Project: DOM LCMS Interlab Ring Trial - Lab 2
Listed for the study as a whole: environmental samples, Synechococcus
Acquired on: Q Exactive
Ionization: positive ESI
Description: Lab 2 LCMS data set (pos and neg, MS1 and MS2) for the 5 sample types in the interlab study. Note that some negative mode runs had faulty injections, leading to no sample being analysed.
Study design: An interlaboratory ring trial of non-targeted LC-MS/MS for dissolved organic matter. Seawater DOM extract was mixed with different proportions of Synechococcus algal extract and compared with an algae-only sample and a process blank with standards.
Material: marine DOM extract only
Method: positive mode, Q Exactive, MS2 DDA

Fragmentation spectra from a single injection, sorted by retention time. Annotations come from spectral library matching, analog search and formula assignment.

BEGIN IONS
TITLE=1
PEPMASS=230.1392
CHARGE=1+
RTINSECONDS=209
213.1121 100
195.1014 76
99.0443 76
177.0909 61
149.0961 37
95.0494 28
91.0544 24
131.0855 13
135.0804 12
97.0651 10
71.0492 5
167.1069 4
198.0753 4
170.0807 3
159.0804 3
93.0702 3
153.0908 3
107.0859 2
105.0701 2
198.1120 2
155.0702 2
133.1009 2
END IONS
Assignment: Likely formula C11H16O4 ([M+NH4]+, ion C11H20NO4+). Confidence 0.95.
Ranked candidates for C11H16O4 [M+NH4]+: 1-(2-methyl-5-oxooxolan-2-yl)hexane-2,5-dione, CC(=O)CCC(=O)CC1(C)CCC(=O)O1, p=27%; not listed, p=73%
Peaks: 71.0492: C4H7O+; 91.0544: C7H7+; 95.0494: C6H7O+; 97.0651: C6H9O+; 99.0443: C5H7O2+; 131.0855: C10H11+; 135.0804: C9H11O+; 149.0961: C10H13O+; 177.0909: C11H13O2+; 195.1014: C11H15O3+; 213.1121: C11H17O4+

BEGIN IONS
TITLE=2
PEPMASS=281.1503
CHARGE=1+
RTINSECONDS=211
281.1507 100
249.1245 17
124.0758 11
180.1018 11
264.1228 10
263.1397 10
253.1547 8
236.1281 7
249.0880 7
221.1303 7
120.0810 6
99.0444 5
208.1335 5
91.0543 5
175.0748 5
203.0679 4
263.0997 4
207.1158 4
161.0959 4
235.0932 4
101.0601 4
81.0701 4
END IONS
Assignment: Ion formula probably C14H21N2O4+. Confidence 0.81.
Peaks: 81.0701: C6H9+; 91.0543: C7H7+; 99.0444: C5H7O2+; 101.0601: C5H9O2+; 120.0810: C8H10N+; 124.0758: C7H10NO+; 161.0959: C11H13O+; 175.0748: C11H11O2+; 180.1018: C10H14NO2+; 208.1335: C12H18NO2+; 236.1281: C13H18NO3+; 249.1245: C13H17N2O3+; 253.1547: C13H21N2O3+; 263.1397: C14H19N2O3+; 264.1228: C14H18NO4+; 281.1507: C14H21N2O4+ (precursor)

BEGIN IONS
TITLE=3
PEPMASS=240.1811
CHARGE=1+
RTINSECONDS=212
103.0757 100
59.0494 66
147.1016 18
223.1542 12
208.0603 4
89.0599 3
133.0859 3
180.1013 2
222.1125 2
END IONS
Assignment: C10H22O5, seen as [M+NH4]+; assigned to Tetraglyme, COCCOCCOCCOCCOC. Confidence 0.99.
Ranked candidates for C10H22O5 [M+NH4]+: Tetraglyme, COCCOCCOCCOCCOC, p=99%; not listed, p=1%
Peaks: 59.0494: C3H7O+; 103.0757: C5H11O2+ (*CCOCCOC); 147.1016: C7H15O3+ (*CCOCCOCCOC); 223.1542: C10H23O5+

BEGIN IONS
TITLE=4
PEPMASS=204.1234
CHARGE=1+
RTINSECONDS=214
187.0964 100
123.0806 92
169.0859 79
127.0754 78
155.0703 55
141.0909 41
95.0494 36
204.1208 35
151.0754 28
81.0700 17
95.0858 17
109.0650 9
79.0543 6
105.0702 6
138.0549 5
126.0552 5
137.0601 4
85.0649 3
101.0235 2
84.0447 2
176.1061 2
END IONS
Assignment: The ion is C9H18NO4+. Confidence 1.00.
Peaks: 79.0543: C6H7+; 81.0700: C6H9+; 95.0494: C6H7O+; 95.0858: C7H11+; 105.0702: C8H9+; 109.0650: C7H9O+; 127.0754: C7H11O2+; 141.0909: C8H13O2+; 151.0754: C9H11O2+; 155.0703: C8H11O3+; 169.0859: C9H13O3+; 187.0964: C9H15O4+; 204.1208: C9H18NO4+ (precursor)

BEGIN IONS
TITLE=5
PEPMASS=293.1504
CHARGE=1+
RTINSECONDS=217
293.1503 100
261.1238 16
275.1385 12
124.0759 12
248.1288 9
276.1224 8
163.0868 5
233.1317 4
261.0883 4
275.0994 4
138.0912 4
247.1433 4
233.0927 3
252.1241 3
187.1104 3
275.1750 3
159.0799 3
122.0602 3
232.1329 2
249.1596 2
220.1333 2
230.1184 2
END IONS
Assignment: The ion is C15H21N2O4+. Confidence 0.99.
Ranked candidates for C15H20N2O4 [M+H]+: Epiderstatin, CC1CC(C)C(O)=NC1=CC(=O)CC1CC(=O)N=C(O)C1, p=6%; Bripiodionen, CC(C)C1OC(=C2C(=O)C(CC(N)=O)N=C2O)C=CC1C, p=4%; not listed, p=90%
Peaks: 122.0602: C7H8NO+; 124.0759: C7H10NO+; 138.0912: C8H12NO+; 159.0799: C11H11O+; 163.0868: C9H11N2O+; 220.1333: C13H18NO2+; 230.1184: C14H16NO2+; 232.1329: C14H18NO2+; 233.0927: C12H13N2O3+; 247.1433: C14H19N2O2+; 248.1288: C14H18NO3+; 249.1596: C14H21N2O2+; 252.1241: C13H18NO4+; 261.1238: C14H17N2O3+; 275.1385: C15H19N2O3+; 276.1224: C15H18NO4+; 293.1503: C15H21N2O4+ (precursor)

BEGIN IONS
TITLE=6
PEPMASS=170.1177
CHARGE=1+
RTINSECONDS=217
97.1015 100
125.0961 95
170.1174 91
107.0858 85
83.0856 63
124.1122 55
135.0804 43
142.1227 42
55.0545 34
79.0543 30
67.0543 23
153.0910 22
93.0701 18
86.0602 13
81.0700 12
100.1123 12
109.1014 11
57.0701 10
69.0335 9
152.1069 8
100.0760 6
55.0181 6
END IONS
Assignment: The ion is C9H16NO2+. Confidence 1.00.
Peaks: 55.0181: C3H3O+; 55.0545: C4H7+; 57.0701: C4H9+; 67.0543: C5H7+; 69.0335: C4H5O+; 79.0543: C6H7+; 81.0700: C6H9+; 83.0856: C6H11+; 86.0602: C4H8NO+; 93.0701: C7H9+; 97.1015: C7H13+; 100.0760: C5H10NO+; 100.1123: C6H14N+; 107.0858: C8H11+; 109.1014: C8H13+; 124.1122: C8H14N+; 125.0961: C8H13O+; 135.0804: C9H11O+; 142.1227: C8H16NO+; 152.1069: C9H14NO+; 153.0910: C9H13O2+; 170.1174: C9H16NO2+ (precursor)

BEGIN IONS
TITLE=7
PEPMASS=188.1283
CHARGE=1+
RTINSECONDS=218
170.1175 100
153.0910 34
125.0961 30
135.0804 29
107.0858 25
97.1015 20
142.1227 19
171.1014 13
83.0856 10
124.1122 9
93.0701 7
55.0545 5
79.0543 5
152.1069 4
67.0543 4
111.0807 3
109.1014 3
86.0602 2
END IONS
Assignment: Likely formula C9H17NO3 ([M+H]+, ion C9H18NO3+). Likely class: Fatty Acyls. Confidence 0.98.
Ranked candidates for C9H17NO3 [M+H]+: 9-amino-9-oxononanoic acid, NC(=O)CCCCCCCC(=O)O, p=34%; 8-amino-7-oxononanoic acid, CC(N)C(=O)CCCCCC(=O)O, p=7%; 8-amino-2-methyl-8-oxooctanoic acid, CC(CCCCCC(N)=O)C(=O)O, p=5%; not listed, p=54%
Peaks: 55.0545: C4H7+; 79.0543: C6H7+; 83.0856: C6H11+; 93.0701: C7H9+; 97.1015: C7H13+; 107.0858: C8H11+; 124.1122: C8H14N+; 125.0961: C8H13O+; 135.0804: C9H11O+; 142.1227: C8H16NO+; 152.1069: C9H14NO+; 153.0910: C9H13O2+; 170.1175: C9H16NO2+; 171.1014: C9H15O3+

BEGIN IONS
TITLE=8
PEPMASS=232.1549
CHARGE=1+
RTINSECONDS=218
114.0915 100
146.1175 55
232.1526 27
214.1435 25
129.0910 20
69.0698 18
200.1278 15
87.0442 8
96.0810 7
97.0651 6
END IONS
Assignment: The ion is C11H22NO4+. Confidence 1.00.
Peaks: 69.0698: C5H9+; 87.0442: C4H7O2+; 96.0810: C6H10N+; 97.0651: C6H9O+; 114.0915: C6H12NO+; 129.0910: C7H13O2+; 146.1175: C7H16NO2+; 200.1278: C10H18NO3+; 214.1435: C11H20NO3+; 232.1526: C11H22NO4+ (precursor)

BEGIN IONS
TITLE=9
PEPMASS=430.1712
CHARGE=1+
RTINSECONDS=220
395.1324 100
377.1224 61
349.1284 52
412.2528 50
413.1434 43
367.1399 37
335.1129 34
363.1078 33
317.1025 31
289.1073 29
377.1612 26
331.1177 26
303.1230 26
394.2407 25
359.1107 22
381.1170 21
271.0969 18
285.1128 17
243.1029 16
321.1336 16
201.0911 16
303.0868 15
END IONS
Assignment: Likely formula C19H24O10 ([M+NH4]+, ion C19H28NO10+). Confidence 0.95.
Peaks: 201.0911: C13H13O2+; 271.0969: C16H15O4+; 285.1128: C17H17O4+; 289.1073: C16H17O5+; 303.0868: C16H15O6+; 303.1230: C17H19O5+; 317.1025: C17H17O6+; 321.1336: C17H21O6+; 331.1177: C18H19O6+; 335.1129: C17H19O7+; 349.1284: C18H21O7+; 363.1078: C18H19O8+; 367.1399: C18H23O8+; 377.1224: C19H21O8+; 381.1170: C18H21O9+; 395.1324: C19H23O9+; 413.1434: C19H25O10+

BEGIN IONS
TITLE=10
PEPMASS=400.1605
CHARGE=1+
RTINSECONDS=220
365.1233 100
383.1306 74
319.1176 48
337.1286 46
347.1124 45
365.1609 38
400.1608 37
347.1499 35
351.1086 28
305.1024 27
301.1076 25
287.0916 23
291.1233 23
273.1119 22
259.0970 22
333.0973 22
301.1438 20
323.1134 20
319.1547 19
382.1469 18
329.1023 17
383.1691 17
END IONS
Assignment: Likely formula C18H22O9 ([M+NH4]+, ion C18H26NO9+). Confidence 0.97.
Peaks: 259.0970: C15H15O4+; 273.1119: C16H17O4+; 287.0916: C16H15O5+; 291.1233: C16H19O5+; 301.1076: C17H17O5+; 305.1024: C16H17O6+; 319.1176: C17H19O6+; 323.1134: C16H19O7+; 329.1023: C18H17O6+; 333.0973: C17H17O7+; 337.1286: C17H21O7+; 347.1124: C18H19O7+; 351.1086: C17H19O8+; 365.1233: C18H21O8+; 400.1608: C18H26NO9+ (precursor)

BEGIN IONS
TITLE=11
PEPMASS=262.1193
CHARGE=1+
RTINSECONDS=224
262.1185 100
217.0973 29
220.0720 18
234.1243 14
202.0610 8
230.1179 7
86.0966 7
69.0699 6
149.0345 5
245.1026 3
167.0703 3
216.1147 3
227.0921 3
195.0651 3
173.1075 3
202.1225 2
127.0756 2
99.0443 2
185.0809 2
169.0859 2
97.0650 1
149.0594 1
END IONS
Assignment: C13H15N3O3, [M+H]+: Imazapyr or an isomer (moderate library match). CC(C)C1(C)N=C(c2ncccc2C(=O)O)NC1=O.
Peaks: 69.0699: C5H9+; 86.0966: C5H12N+; 97.0650: C6H9O+; 149.0345: C7H5N2O2+; 173.1075: C11H13N2+; 202.0610: C10H8N3O2+; 217.0973: C12H13N2O2+; 220.0720: C10H10N3O3+; 234.1243: C12H16N3O2+; 262.1185: C13H16N3O3+ (precursor)

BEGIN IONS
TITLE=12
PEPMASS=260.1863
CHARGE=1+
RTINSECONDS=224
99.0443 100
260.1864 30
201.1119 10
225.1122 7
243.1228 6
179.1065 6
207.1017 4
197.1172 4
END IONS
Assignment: The ion is C13H26NO4+. Confidence 1.00.
Ranked candidates for C13H26NO4 [M]+: [4-carboxy-3-(3-methylbutanoyloxy)butyl]-trimethylazanium, CC(C)CC(=O)OC(CC[N+](C)(C)C)CC(=O)O, p=8%; (4-carboxy-3-pentanoyloxybutyl)-trimethylazanium, CCCCC(=O)OC(CC[N+](C)(C)C)CC(=O)O, p=5%; not listed, p=87%
Peaks: 99.0443: C5H7O2+; 179.1065: C11H15O2+; 201.1119: C10H17O4+; 260.1864: C13H26NO4+ (precursor)

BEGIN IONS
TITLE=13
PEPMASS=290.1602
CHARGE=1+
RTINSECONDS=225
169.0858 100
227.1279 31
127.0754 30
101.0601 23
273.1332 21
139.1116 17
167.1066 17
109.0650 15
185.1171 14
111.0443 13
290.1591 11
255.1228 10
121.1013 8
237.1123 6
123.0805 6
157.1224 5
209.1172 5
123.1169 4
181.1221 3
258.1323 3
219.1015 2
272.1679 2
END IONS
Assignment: Likely formula C13H20O6 ([M+NH4]+, ion C13H24NO6+). Confidence 0.92.
Ranked candidates for C13H20O6 [M+NH4]+: 6,8-dioxotridecanedioic acid, O=C(O)CCCCC(=O)CC(=O)CCCCC(=O)O, p=5%; CCC1CC(=O)OC(C)CC(=O)OC(C)CC(=O)O1, p=3%; CC(C)(CC(=O)CC(=O)CC(C)(C)C(=O)O)C(=O)O (in silico), p=3%; not listed, p=89%
Peaks: 101.0601: C5H9O2+; 109.0650: C7H9O+; 111.0443: C6H7O2+; 121.1013: C9H13+; 123.1169: C9H15+; 127.0754: C7H11O2+; 139.1116: C9H15O+; 157.1224: C9H17O2+; 167.1066: C10H15O2+; 169.0858: C9H13O3+; 185.1171: C10H17O3+; 209.1172: C12H17O3+; 227.1279: C12H19O4+; 237.1123: C13H17O4+; 255.1228: C13H19O5+; 273.1332: C13H21O6+; 290.1591: C13H24NO6+ (precursor)

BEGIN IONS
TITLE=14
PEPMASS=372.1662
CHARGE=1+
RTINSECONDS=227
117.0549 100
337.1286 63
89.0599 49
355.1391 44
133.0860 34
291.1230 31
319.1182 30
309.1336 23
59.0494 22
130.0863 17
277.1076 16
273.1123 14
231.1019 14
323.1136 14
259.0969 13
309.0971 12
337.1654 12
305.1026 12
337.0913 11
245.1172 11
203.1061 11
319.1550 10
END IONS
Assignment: The ion is C17H26NO8+. Confidence 0.95.
Peaks: 59.0494: C3H7O+; 89.0599: C4H9O2+; 117.0549: C5H9O3+; 133.0860: C6H13O3+; 203.1061: C13H15O2+; 231.1019: C14H15O3+; 245.1172: C15H17O3+; 259.0969: C15H15O4+; 273.1123: C16H17O4+; 277.1076: C15H17O5+; 291.1230: C16H19O5+; 305.1026: C16H17O6+; 309.0971: C15H17O7+; 309.1336: C16H21O6+; 319.1182: C17H19O6+; 323.1136: C16H19O7+; 337.1286: C17H21O7+; 355.1391: C17H23O8+

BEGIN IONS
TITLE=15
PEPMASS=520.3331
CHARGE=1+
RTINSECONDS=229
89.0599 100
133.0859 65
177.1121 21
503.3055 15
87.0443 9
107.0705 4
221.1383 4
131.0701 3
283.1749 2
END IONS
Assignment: undecaethylene glycol, C22H46O12, [M+NH4]+, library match (level 2). SMILES O(CCOCCOCCOCCOCCO)CCOCCOCCOCCOCCOCCO. Belongs to Organic oxygen compounds / Organooxygen compounds.
Peaks: 87.0443: C4H7O2+; 89.0599: C4H9O2+ (*CCOCCO); 131.0701: C6H11O3+; 133.0859: C6H13O3+ (*CCOCCOCCO); 177.1121: C8H17O4+ (*CCOCCOCCOCCO); 221.1383: C10H21O5+ (*CCOCCOCCOCCOCCO); 503.3055: C22H47O12+

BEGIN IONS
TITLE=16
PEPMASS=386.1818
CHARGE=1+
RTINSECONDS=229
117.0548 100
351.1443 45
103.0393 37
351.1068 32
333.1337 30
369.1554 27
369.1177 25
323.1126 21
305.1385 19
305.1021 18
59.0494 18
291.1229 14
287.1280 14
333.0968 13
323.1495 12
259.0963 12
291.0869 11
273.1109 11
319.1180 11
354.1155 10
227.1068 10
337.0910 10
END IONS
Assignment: Likely formula C18H24O8 ([M+NH4]+, ion C18H28NO8+). Confidence 0.96.
Peaks: 59.0494: C3H7O+; 103.0393: C4H7O3+; 117.0548: C5H9O3+; 227.1068: C15H15O2+; 259.0963: C15H15O4+; 287.1280: C17H19O4+; 291.0869: C15H15O6+; 291.1229: C16H19O5+; 305.1021: C16H17O6+; 305.1385: C17H21O5+; 319.1180: C17H19O6+; 323.1126: C16H19O7+; 323.1495: C17H23O6+; 333.1337: C18H21O6+; 351.1443: C18H23O7+; 369.1554: C18H25O8+

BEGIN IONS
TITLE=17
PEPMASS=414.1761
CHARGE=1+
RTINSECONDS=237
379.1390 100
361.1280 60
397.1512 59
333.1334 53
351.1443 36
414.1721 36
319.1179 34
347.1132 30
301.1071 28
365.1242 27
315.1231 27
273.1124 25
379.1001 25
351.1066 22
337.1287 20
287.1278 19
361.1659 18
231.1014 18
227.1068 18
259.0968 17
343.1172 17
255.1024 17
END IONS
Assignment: Likely formula C19H24O9 ([M+NH4]+, ion C19H28NO9+). Confidence 0.97.
Peaks: 227.1068: C15H15O2+; 231.1014: C14H15O3+; 255.1024: C16H15O3+; 273.1124: C16H17O4+; 287.1278: C17H19O4+; 301.1071: C17H17O5+; 315.1231: C18H19O5+; 319.1179: C17H19O6+; 333.1334: C18H21O6+; 337.1287: C17H21O7+; 343.1172: C19H19O6+; 347.1132: C18H19O7+; 351.1066: C17H19O8+; 351.1443: C18H23O7+; 361.1280: C19H21O7+; 365.1242: C18H21O8+; 379.1390: C19H23O8+; 397.1512: C19H25O9+; 414.1721: C19H28NO9+ (precursor)

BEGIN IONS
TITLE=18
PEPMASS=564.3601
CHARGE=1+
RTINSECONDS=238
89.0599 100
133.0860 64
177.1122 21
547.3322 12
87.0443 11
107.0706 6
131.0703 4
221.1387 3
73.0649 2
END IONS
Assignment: Neutral formula C24H50O13 ([M+NH4]+); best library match dodecaethylene glycol, SMILES OCCOCCOCCOCCOCCOCCOCCOCCOCCOCCOCCOCCO. (Organic oxygen compounds / Organooxygen compounds).
Peaks: 73.0649: C4H9O+; 87.0443: C4H7O2+; 89.0599: C4H9O2+ (*CCOCCO); 131.0703: C6H11O3+; 133.0860: C6H13O3+ (*CCOCCOCCO); 177.1122: C8H17O4+ (*CCOCCOCCOCCO); 221.1387: C10H21O5+ (*CCOCCOCCOCCOCCO); 547.3322: C24H51O13+

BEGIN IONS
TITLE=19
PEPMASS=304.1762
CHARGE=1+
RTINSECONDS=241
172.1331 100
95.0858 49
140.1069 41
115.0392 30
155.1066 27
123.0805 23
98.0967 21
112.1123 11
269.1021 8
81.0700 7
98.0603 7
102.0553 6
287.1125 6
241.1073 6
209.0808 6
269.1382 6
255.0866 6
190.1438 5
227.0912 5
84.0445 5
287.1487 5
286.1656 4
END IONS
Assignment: The ion is C14H26NO6+. Confidence 1.00.
Peaks: 81.0700: C6H9+; 84.0445: C4H6NO+; 95.0858: C7H11+; 98.0603: C5H8NO+; 98.0967: C6H12N+; 102.0553: C4H8NO2+; 112.1123: C7H14N+; 115.0392: C5H7O3+; 140.1069: C8H14NO+; 155.1066: C9H15O2+; 172.1331: C9H18NO2+; 190.1438: C9H20NO3+; 209.0808: C11H13O4+; 227.0912: C11H15O5+; 241.1073: C12H17O5+; 269.1382: C14H21O5+; 286.1656: C14H24NO5+; 287.1487: C14H23O6+

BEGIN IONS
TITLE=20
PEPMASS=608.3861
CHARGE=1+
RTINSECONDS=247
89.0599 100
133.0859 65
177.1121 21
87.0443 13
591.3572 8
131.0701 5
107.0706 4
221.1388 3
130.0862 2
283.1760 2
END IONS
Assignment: Tentative: HO-PEG13-OH (C26H54O14, [M+NH4]+), OCCOCCOCCOCCOCCOCCOCCOCCOCCOCCOCCOCCOCCO, or a close isomer.
Peaks: 87.0443: C4H7O2+; 89.0599: C4H9O2+; 133.0859: C6H13O3+; 177.1121: C8H17O4+; 221.1388: C10H21O5+

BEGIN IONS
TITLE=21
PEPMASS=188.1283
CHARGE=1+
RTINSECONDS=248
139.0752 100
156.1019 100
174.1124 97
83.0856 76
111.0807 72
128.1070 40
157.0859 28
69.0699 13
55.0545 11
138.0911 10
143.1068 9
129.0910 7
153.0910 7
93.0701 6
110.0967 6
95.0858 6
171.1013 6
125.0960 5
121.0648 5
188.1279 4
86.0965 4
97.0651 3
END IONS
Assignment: Likely formula C9H17NO3 ([M+H]+, ion C9H18NO3+). Confidence 0.93.
Ranked candidates for C9H17NO3 [M+H]+: methyl 8-amino-8-oxooctanoate, COC(=O)CCCCCCC(N)=O, p=35%; 9-amino-9-oxononanoic acid, NC(=O)CCCCCCCC(=O)O, p=4%; not listed, p=61%
Peaks: 55.0545: C4H7+; 69.0699: C5H9+; 83.0856: C6H11+; 86.0965: C5H12N+; 93.0701: C7H9+; 95.0858: C7H11+; 110.0967: C7H12N+; 111.0807: C7H11O+; 121.0648: C8H9O+; 125.0960: C8H13O+; 128.1070: C7H14NO+; 129.0910: C7H13O2+; 138.0911: C8H12NO+; 139.0752: C8H11O2+; 143.1068: C8H15O2+; 153.0910: C9H13O2+; 156.1019: C8H14NO2+; 157.0859: C8H13O3+; 171.1013: C9H15O3+; 174.1124: C8H16NO3+; 188.1279: C9H18NO3+ (precursor)

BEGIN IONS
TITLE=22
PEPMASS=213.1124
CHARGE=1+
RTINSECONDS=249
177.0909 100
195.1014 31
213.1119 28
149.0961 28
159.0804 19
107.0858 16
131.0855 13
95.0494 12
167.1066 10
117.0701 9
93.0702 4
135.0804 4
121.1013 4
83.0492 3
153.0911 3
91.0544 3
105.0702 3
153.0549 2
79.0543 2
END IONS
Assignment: The ion is C11H17O4+. Confidence 1.00.
Peaks: 93.0702: C7H9+; 95.0494: C6H7O+; 107.0858: C8H11+; 117.0701: C9H9+; 131.0855: C10H11+; 135.0804: C9H11O+; 149.0961: C10H13O+; 159.0804: C11H11O+; 167.1066: C10H15O2+; 177.0909: C11H13O2+; 195.1014: C11H15O3+; 213.1119: C11H17O4+ (precursor)

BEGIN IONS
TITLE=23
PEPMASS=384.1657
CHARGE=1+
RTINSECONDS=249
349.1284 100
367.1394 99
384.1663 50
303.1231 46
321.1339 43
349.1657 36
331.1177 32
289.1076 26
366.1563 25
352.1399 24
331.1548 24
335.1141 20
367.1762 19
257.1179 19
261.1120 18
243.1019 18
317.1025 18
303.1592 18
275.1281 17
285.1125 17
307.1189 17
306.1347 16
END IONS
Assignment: The ion is C18H26NO8+. Confidence 1.00.
Peaks: 243.1019: C15H15O3+; 257.1179: C16H17O3+; 261.1120: C15H17O4+; 275.1281: C16H19O4+; 285.1125: C17H17O4+; 289.1076: C16H17O5+; 303.1231: C17H19O5+; 306.1347: C16H20NO5+; 307.1189: C16H19O6+; 317.1025: C17H17O6+; 321.1339: C17H21O6+; 331.1177: C18H19O6+; 335.1141: C17H19O7+; 349.1284: C18H21O7+; 352.1399: C17H22NO7+; 366.1563: C18H24NO7+; 367.1394: C18H23O8+; 384.1663: C18H26NO8+ (precursor)

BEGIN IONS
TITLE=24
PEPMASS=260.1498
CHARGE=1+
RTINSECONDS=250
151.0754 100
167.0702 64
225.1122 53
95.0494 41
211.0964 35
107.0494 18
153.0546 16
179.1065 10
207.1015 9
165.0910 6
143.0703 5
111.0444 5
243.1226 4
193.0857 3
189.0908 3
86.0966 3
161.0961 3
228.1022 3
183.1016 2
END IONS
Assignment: The ion is C12H22NO5+. Confidence 1.00.
Peaks: 95.0494: C6H7O+; 107.0494: C7H7O+; 111.0444: C6H7O2+; 143.0703: C7H11O3+; 151.0754: C9H11O2+; 165.0910: C10H13O2+; 167.0702: C9H11O3+; 179.1065: C11H15O2+; 207.1015: C12H15O3+; 211.0964: C11H15O4+; 225.1122: C12H17O4+; 243.1226: C12H19O5+

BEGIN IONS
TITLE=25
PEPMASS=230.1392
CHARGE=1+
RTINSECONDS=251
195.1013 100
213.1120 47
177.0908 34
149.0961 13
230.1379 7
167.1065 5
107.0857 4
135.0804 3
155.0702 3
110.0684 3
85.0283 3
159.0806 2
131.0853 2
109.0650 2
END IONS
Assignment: Likely formula C11H16O4 ([M+NH4]+, ion C11H20NO4+). Confidence 0.98.
Peaks: 149.0961: C10H13O+; 167.1065: C10H15O2+; 177.0908: C11H13O2+; 195.1013: C11H15O3+; 213.1120: C11H17O4+; 230.1379: C11H20NO4+ (precursor)
